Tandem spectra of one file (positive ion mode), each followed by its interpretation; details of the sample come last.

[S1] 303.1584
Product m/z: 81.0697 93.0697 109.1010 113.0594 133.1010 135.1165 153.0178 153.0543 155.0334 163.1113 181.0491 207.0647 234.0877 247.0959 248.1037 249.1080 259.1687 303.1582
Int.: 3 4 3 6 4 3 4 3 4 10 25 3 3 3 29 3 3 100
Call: The ion is C18H23O4+. (p = 0.98). RT = 5.6 min.
Peak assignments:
303.1582 precursor
259.1687 C17H23O2+ (loss of CO2)
248.1037 C14H16O4+•
247.0959 C14H15O4+ (loss of C4H8)
234.0877 C13H14O4+•
207.0647 C11H11O4+ (loss of C7H12)
181.0491 C9H9O4+ (loss of C9H14)
163.1113 C11H15O+ (loss of C7H8O3)
155.0334 C7H7O4+ (loss of C11H16)
153.0543 C8H9O3+ (loss of C10H14O)
153.0178 C7H5O4+ (loss of C11H18)
135.1165 C10H15+ (loss of C8H8O4)
133.1010 C10H13+ (loss of C8H10O4)
113.0594 C6H9O2+ (loss of C12H14O2)
109.1010 C8H13+ (loss of C10H10O4)
93.0697 C7H9+
81.0697 C6H9+

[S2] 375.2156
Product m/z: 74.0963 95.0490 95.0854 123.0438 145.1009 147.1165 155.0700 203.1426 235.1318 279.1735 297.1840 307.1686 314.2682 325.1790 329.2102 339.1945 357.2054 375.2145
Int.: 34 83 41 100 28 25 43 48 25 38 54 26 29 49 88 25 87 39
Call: Ion C22H31O5+, likely [M+H]+ of C22H30O5; structure open. Likely class: Prenol lipids. (p = 0.98). RT = 5.6 min.
Peak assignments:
375.2145 precursor
357.2054 C22H29O4+ (loss of H2O)
339.1945 C22H27O3+ (loss of 2 H2O)
329.2102 C21H29O3+ (loss of CH2O2)
325.1790 C21H25O3+ (loss of CH6O2)
307.1686 C21H23O2+ (loss of CH8O3)
297.1840 C20H25O2+ (loss of C2H6O3)
279.1735 C20H23O+ (loss of C2H8O4)
235.1318 C14H19O3+ (loss of C8H12O2)
203.1426 C14H19O+ (loss of C8H12O4)
155.0700 C8H11O3+
147.1165 C11H15+
145.1009 C11H13+
123.0438 C7H7O2+
95.0854 C7H11+
95.0490 C6H7O+

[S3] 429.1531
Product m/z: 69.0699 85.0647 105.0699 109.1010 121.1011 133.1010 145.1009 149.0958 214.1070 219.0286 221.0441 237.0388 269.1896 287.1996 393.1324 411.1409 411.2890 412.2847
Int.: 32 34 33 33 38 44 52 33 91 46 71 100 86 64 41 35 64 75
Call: The ion is C23H25O8+. (p = 0.97). RT = 5.6 min.
Peak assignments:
393.1324 C23H21O6+ (loss of 2 H2O)
237.0388 C11H9O6+ (loss of C12H16O2)
221.0441 C11H9O5+
219.0286 C11H7O5+
149.0958 C10H13O+
145.1009 C11H13+
133.1010 C10H13+
109.1010 C8H13+
105.0699 C8H9+
85.0647 C5H9O+
69.0699 C5H9+

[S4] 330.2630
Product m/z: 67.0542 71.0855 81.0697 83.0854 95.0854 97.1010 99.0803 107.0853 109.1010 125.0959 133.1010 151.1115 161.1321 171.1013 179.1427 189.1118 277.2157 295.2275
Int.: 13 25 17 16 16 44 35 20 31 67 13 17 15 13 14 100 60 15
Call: Ion C18H36NO4+, likely [M+NH4]+ of C18H32O4; structure open. (p = 0.97). RT = 5.6 min.
Peak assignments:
277.2157 C18H29O2+ (loss of 2 H2O + NH3)
189.1118 C9H17O4+ (loss of C9H19N)
179.1427 C12H19O+ (loss of C6H17NO3)
171.1013 C9H15O3+ (loss of C9H21NO)
161.1321 C12H17+ (loss of C6H19NO4)
151.1115 C10H15O+ (loss of C8H21NO3)
133.1010 C10H13+ (loss of C8H23NO4)
125.0959 C8H13O+
109.1010 C8H13+
107.0853 C8H11+
99.0803 C6H11O+
97.1010 C7H13+
95.0854 C7H11+
83.0854 C6H11+
81.0697 C6H9+
71.0855 C5H11+
67.0542 C5H7+

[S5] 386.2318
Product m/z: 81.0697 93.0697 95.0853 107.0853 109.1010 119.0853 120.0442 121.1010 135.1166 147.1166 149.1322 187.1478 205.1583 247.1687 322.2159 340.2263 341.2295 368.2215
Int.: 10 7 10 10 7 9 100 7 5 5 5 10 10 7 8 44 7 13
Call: Ion C23H32NO4+, likely [M+H]+ of C23H31NO4; structure open. (p = 0.85). RT = 5.5 min.
Peak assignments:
368.2215 C23H30NO3+ (loss of H2O)
340.2263 C22H30NO2+ (loss of CH2O2)
322.2159 C22H28NO+ (loss of CH2O2 + H2O)
247.1687 C16H23O2+ (loss of C7H9NO2)
205.1583 C14H21O+ (loss of C9H11NO3)
187.1478 C14H19+ (loss of C9H13NO4)
149.1322 C11H17+
147.1166 C11H15+
135.1166 C10H15+
120.0442 C7H6NO+
119.0853 C9H11+
109.1010 C8H13+
107.0853 C8H11+
95.0853 C7H11+
93.0697 C7H9+
81.0697 C6H9+

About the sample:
Organism: Alternaria
MS platform: Q Exactive
Material: fungal culture extract
Method: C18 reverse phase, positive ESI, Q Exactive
Extract: ethyl acetate
Time: 3 weeks
Data set: Chemical and Genetic Fungal Diversity
